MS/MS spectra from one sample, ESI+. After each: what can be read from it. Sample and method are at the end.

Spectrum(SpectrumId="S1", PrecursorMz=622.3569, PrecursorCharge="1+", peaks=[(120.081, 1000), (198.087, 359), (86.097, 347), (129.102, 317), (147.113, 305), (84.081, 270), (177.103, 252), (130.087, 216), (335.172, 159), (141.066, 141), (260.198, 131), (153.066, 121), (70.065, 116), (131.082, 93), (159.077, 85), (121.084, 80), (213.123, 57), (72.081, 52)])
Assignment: Ion C29H48N7O8+, likely [M+H]+ of C29H47N7O8; structure open. It comes off at 2.2 min.
Ranked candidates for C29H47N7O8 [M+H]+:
- CC(C)CC(NC(=O)C(Cc1ccccc1)NC(=O)CNC(=O)C(CO)NC(=O)C(C)N)C(=O)NC(CCCCN)C(=O)O (in silico): 11%
- not listed: 89%
Annotated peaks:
- 70.065 = C4H8N+
- 72.081 = C4H10N+
- 84.081 = C5H10N+
- 86.097 = C5H12N+
- 120.081 = C8H10N+
- 129.102 = C6H13N2O+
- 130.087 = C6H12NO2+
- 131.082 = C5H11N2O2+
- 141.066 = C6H9N2O2+
- 147.113 = C6H15N2O2+
- 153.066 = C7H9N2O2+
- 159.077 = C6H11N2O3+
- 177.103 = C10H13N2O+
- 198.087 = C8H12N3O3+
- 213.123 = C10H17N2O3+
- 260.198 = C12H26N3O3+
- 335.172 = C16H23N4O4+

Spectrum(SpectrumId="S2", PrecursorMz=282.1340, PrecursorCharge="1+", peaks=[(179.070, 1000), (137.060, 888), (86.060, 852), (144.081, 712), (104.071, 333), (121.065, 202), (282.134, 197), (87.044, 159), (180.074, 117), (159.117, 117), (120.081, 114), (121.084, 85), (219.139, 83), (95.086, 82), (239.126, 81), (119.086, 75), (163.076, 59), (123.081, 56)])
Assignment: Ion C14H20NO5+, likely [M+H]+ of C14H19NO5; structure open. It comes off at 2.3 min.
Ranked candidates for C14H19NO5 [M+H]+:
- COc1cc(CCC(=O)NCCCC(=O)O)ccc1O: 44%
- not listed: 56%
Annotated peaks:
- 86.060 = C4H8NO+ (C10H12O4 lost)
- 87.044 = C4H7O2+ (C10H13NO3 lost)
- 95.086 = C7H11+ (C7H9NO5 lost)
- 104.071 = C4H10NO2+ (C10H10O3 lost)
- 119.086 = C9H11+ (C5H9NO5 lost)
- 120.081 = C8H10N+ (C6H10O5 lost)
- 121.065 = C8H9O+ (C6H11NO4 lost)
- 123.081 = C8H11O+ (C6H9NO4 lost)
- 137.060 = C8H9O2+ (C6H11NO3 lost)
- 144.081 = C10H10N+ (C4H10O5 lost)
- 159.117 = C12H15+ (C2H5NO5 lost)
- 163.076 = C10H11O2+ (C4H9NO3 lost)
- 179.070 = C10H11O3+ (C4H9NO2 lost)
- 282.134 = C14H20NO5+ (precursor)

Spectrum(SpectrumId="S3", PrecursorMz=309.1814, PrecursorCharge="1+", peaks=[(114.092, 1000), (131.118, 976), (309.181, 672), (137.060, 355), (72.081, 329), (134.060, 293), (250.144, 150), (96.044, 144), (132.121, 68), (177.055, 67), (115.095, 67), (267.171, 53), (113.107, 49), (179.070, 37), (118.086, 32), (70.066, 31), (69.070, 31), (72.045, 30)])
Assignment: Ion C16H25N2O4+, likely [M+H]+ of C16H24N2O4; structure open. It comes off at 2.3 min.
Ranked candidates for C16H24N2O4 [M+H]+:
- COc1cc(CCC(=O)NCCCCNC(C)=O)ccc1O (in silico): 22%
- not listed: 78%
Annotated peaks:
- 72.081 = C4H10N+
- 96.044 = C5H6NO+
- 113.107 = C6H13N2+ (C10H12O4 lost)
- 114.092 = C6H12NO+ (C10H13NO3 lost)
- 131.118 = C6H15N2O+ (C10H10O3 lost)
- 134.060 = C8H8NO+ (C8H17NO3 lost)
- 137.060 = C8H9O2+ (C8H16N2O2 lost)
- 177.055 = C10H9O3+ (C6H16N2O lost)
- 250.144 = C14H20NO3+ (C2H5NO lost)
- 267.171 = C14H23N2O3+ (C2H2O lost)
- 309.181 = C16H25N2O4+ (precursor)

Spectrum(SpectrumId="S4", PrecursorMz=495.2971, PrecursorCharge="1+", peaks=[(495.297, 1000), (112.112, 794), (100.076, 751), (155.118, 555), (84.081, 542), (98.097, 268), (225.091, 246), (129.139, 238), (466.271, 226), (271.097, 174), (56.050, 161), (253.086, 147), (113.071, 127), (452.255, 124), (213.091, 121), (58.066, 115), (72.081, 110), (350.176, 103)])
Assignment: Ion C28H39N4O4+, likely [M+H]+ of C28H38N4O4; structure open. Likely class: Macrolactams. It comes off at 2.3 min.
Ranked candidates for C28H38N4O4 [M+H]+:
- O=C1CC2NCCCNCCCCN(CCCN1)C(=O)CCc1ccc(O)c(c1)Oc1ccc2cc1 (in silico): 17%
- O=C1CC2NCCCNCCCCN(CCCN1)C(=O)C(Cc1ccc(O)cc1)c1cc2ccc1O (in silico): 3%
- not listed: 80%
Annotated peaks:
- 56.050 = C3H6N+
- 58.066 = C3H8N+
- 72.081 = C4H10N+
- 84.081 = C5H10N+
- 98.097 = C6H12N+
- 100.076 = C5H10NO+
- 112.112 = C7H14N+
- 113.071 = C5H9N2O+
- 129.139 = C7H17N2+
- 155.118 = C8H15N2O+
- 213.091 = C14H13O2+
- 225.091 = C15H13O2+
- 253.086 = C16H13O3+
- 271.097 = C16H15O4+
- 350.176 = C22H24NO3+ (C6H15N3O lost)
- 452.255 = C26H34N3O4+ (C2H5N lost)
- 466.271 = C27H36N3O4+ (CH3N lost)
- 495.297 = C28H39N4O4+ (precursor)

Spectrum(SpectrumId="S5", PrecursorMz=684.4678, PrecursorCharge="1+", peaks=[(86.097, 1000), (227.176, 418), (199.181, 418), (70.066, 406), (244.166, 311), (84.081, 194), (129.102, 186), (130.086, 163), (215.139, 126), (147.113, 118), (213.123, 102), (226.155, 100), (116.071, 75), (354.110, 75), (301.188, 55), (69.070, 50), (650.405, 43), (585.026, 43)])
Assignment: Ion C33H62N7O8+, likely [M+H]+ of C33H61N7O8; structure open. It comes off at 2.3 min.
Annotated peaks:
- 69.070 = C5H9+
- 70.066 = C4H8N+
- 84.081 = C5H10N+
- 86.097 = C5H12N+
- 116.071 = C5H10NO2+
- 129.102 = C6H13N2O+
- 130.086 = C6H12NO2+
- 147.113 = C6H15N2O2+
- 199.181 = C11H23N2O+
- 213.123 = C10H17N2O3+
- 215.139 = C10H19N2O3+
- 226.155 = C11H20N3O2+
- 227.176 = C12H23N2O2+
- 244.166 = C11H22N3O3+
- 301.188 = C13H25N4O4+

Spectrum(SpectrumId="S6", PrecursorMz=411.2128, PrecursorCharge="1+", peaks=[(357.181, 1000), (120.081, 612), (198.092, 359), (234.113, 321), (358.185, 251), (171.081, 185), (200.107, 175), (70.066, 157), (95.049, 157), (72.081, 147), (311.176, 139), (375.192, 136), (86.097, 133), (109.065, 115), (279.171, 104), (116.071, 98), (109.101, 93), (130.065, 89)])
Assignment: Ion C20H31N2O7+, likely [M+H]+ of C20H30N2O7; structure open. Likely class: Carboxylic acids and derivatives. It comes off at 2.4 min.
Annotated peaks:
- 70.066 = C4H8N+
- 72.081 = C4H10N+
- 86.097 = C5H12N+
- 95.049 = C6H7O+
- 109.065 = C7H9O+
- 109.101 = C8H13+
- 116.071 = C5H10NO2+
- 120.081 = C8H10N+
- 130.065 = C9H8N+
- 171.081 = C12H11O+
- 198.092 = C13H12NO+
- 200.107 = C13H14NO+
- 234.113 = C13H16NO3+ (C7H15NO4 lost)
- 279.171 = C15H23N2O3+ (C5H8O4 lost)
- 311.176 = C19H23N2O2+ (CH8O5 lost)
- 357.181 = C20H25N2O4+ (3 H2O lost)
- 375.192 = C20H27N2O5+ (2 H2O lost)

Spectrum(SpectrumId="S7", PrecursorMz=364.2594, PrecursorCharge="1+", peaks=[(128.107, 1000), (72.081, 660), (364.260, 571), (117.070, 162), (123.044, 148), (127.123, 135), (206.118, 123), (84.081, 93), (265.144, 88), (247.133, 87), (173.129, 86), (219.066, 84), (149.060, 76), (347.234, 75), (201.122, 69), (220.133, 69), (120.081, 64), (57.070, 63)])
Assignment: Ion C20H34N3O3+, likely [M+H]+ of C20H33N3O3; structure open. It comes off at 2.4 min.
Annotated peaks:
- 57.070 = C4H9+
- 72.081 = C4H10N+
- 84.081 = C5H10N+
- 117.070 = C9H9+
- 120.081 = C8H10N+
- 123.044 = C7H7O2+
- 127.123 = C7H15N2+
- 128.107 = C7H14NO+
- 149.060 = C9H9O2+
- 173.129 = C8H17N2O2+ (C12H17NO lost)
- 206.118 = C12H16NO2+ (C8H18N2O lost)
- 220.133 = C13H18NO2+ (C7H16N2O lost)
- 247.133 = C15H19O3+ (C5H15N3 lost)
- 347.234 = C20H31N2O3+ (NH3 lost)
- 364.260 = C20H34N3O3+ (precursor)

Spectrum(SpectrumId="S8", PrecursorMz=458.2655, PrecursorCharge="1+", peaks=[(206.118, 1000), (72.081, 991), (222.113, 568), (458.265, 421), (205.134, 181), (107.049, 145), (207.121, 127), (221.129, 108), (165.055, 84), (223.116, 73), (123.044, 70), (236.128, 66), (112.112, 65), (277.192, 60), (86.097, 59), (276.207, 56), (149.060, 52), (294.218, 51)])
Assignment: Ion C25H36N3O5+, likely [M+H]+ of C25H35N3O5; structure open. Likely class: Phenols. It comes off at 2.4 min.
Ranked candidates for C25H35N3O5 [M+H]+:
- NCCCCN(CCCNC(=O)CCc1ccc(O)cc1)C(=O)CCc1ccc(O)c(O)c1 (in silico): 10%
- NCCCCN(CCCNC(=O)CCc1ccc(O)c(O)c1)C(=O)CCc1ccc(O)cc1 (in silico): 6%
- not listed: 84%
Annotated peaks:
- 72.081 = C4H10N+
- 86.097 = C5H12N+
- 107.049 = C7H7O+
- 112.112 = C7H14N+
- 123.044 = C7H7O2+
- 149.060 = C9H9O2+
- 165.055 = C9H9O3+
- 205.134 = C12H17N2O+
- 206.118 = C12H16NO2+
- 221.129 = C12H17N2O2+
- 222.113 = C12H16NO3+
- 236.128 = C13H18NO3+
- 276.207 = C16H26N3O+ (C9H10O4 lost)
- 277.192 = C16H25N2O2+ (C9H11NO3 lost)
- 294.218 = C16H28N3O2+ (C9H8O3 lost)
- 458.265 = C25H36N3O5+ (precursor)

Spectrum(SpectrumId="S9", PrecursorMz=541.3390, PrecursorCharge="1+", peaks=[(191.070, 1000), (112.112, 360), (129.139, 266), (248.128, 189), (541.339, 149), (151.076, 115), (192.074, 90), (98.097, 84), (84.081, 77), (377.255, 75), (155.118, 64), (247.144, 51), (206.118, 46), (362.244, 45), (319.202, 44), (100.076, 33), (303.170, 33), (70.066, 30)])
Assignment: Ion C30H45N4O5+, likely [M+H]+ of C30H44N4O5; structure open. It comes off at 2.4 min.
Annotated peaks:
- 84.081 = C5H10N+
- 98.097 = C6H12N+
- 112.112 = C7H14N+
- 129.139 = C7H17N2+
- 151.076 = C9H11O2+
- 155.118 = C8H15N2O+
- 191.070 = C11H11O3+
- 206.118 = C12H16NO2+
- 247.144 = C14H19N2O2+
- 248.128 = C14H18NO3+
- 319.202 = C18H27N2O3+
- 362.244 = C20H32N3O3+ (C10H13NO2 lost)
- 377.255 = C20H33N4O3+ (C10H12O2 lost)
- 541.339 = C30H45N4O5+ (precursor)

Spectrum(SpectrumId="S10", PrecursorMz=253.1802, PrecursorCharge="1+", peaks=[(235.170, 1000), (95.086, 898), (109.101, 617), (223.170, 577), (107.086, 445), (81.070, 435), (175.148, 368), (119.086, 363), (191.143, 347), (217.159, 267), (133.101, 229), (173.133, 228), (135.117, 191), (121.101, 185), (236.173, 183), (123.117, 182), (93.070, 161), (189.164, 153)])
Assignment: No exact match. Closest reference: 5-hydroxyculmorin, CC1(C)C(O)CCC2(C)C3C(O)CC2(C)C(O)C31 ([M+H-H2O]+ 237.1849), shifted by +15.9949 (+O). That gives C15H25O3+. The scaffold is a hypothesis. It comes off at 2.4 min.
Annotated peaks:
- 81.070 = C6H9+ (C9H16O3 lost)
- 93.070 = C7H9+ (C8H16O3 lost)
- 95.086 = C7H11+ (C8H14O3 lost)
- 107.086 = C8H11+ (C7H14O3 lost)
- 109.101 = C8H13+ (C7H12O3 lost)
- 119.086 = C9H11+ (C6H14O3 lost)
- 123.117 = C9H15+ (C6H10O3 lost)
- 133.101 = C10H13+ (C5H12O3 lost)
- 135.117 = C10H15+ (C5H10O3 lost)
- 173.133 = C13H17+ (C2H8O3 lost)
- 175.148 = C13H19+ (C2H6O3 lost)
- 191.143 = C13H19O+ (C2H6O2 lost)
- 217.159 = C15H21O+ (2 H2O lost)
- 235.170 = C15H23O2+ (H2O lost)

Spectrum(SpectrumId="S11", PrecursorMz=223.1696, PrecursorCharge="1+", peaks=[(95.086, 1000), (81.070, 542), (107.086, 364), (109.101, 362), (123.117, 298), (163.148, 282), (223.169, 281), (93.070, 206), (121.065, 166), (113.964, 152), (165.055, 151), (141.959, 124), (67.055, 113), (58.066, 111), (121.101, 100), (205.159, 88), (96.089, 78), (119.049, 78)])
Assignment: Composition C14H23O2+; not identified further. Possibly an in-source product of S10. It comes off at 2.4 min.
Annotated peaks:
- 67.055 = C5H7+ (C9H16O2 lost)
- 81.070 = C6H9+ (C8H14O2 lost)
- 93.070 = C7H9+ (C7H14O2 lost)
- 95.086 = C7H11+ (C7H12O2 lost)
- 107.086 = C8H11+ (C6H12O2 lost)
- 109.101 = C8H13+ (C6H10O2 lost)
- 119.049 = C8H7O+ (C6H16O lost)
- 121.065 = C8H9O+ (C6H14O lost)
- 123.117 = C9H15+ (C5H8O2 lost)
- 163.148 = C12H19+ (C2H4O2 lost)
- 205.159 = C14H21O+ (H2O lost)
- 223.169 = C14H23O2+ (precursor)

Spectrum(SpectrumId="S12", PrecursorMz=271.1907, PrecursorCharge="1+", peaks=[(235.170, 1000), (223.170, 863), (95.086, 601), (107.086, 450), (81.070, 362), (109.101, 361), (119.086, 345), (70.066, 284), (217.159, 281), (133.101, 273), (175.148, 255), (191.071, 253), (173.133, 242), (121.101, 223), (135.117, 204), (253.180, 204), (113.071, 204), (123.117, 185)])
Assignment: Ion C15H27O4+; neutral C15H26O4, RDBE 3; structure open. It comes off at 2.4 min.
Annotated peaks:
- 81.070 = C6H9+ (C9H18O4 lost)
- 95.086 = C7H11+ (C8H16O4 lost)
- 107.086 = C8H11+ (C7H16O4 lost)
- 109.101 = C8H13+ (C7H14O4 lost)
- 119.086 = C9H11+ (C6H16O4 lost)
- 123.117 = C9H15+ (C6H12O4 lost)
- 133.101 = C10H13+ (C5H14O4 lost)
- 135.117 = C10H15+ (C5H12O4 lost)
- 173.133 = C13H17+ (C2H10O4 lost)
- 175.148 = C13H19+ (C2H8O4 lost)
- 217.159 = C15H21O+ (3 H2O lost)
- 223.170 = C14H23O2+ (CH4O2 lost)
- 235.170 = C15H23O2+ (2 H2O lost)
- 253.180 = C15H25O3+ (H2O lost)

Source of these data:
Organism or sample type: Mus musculus
Mass spectrometer: Q Exactive
Material: feces
Method: C18 positive mode DDA Q Exactive
Project: Maternal Infant Mouse Antibiotics
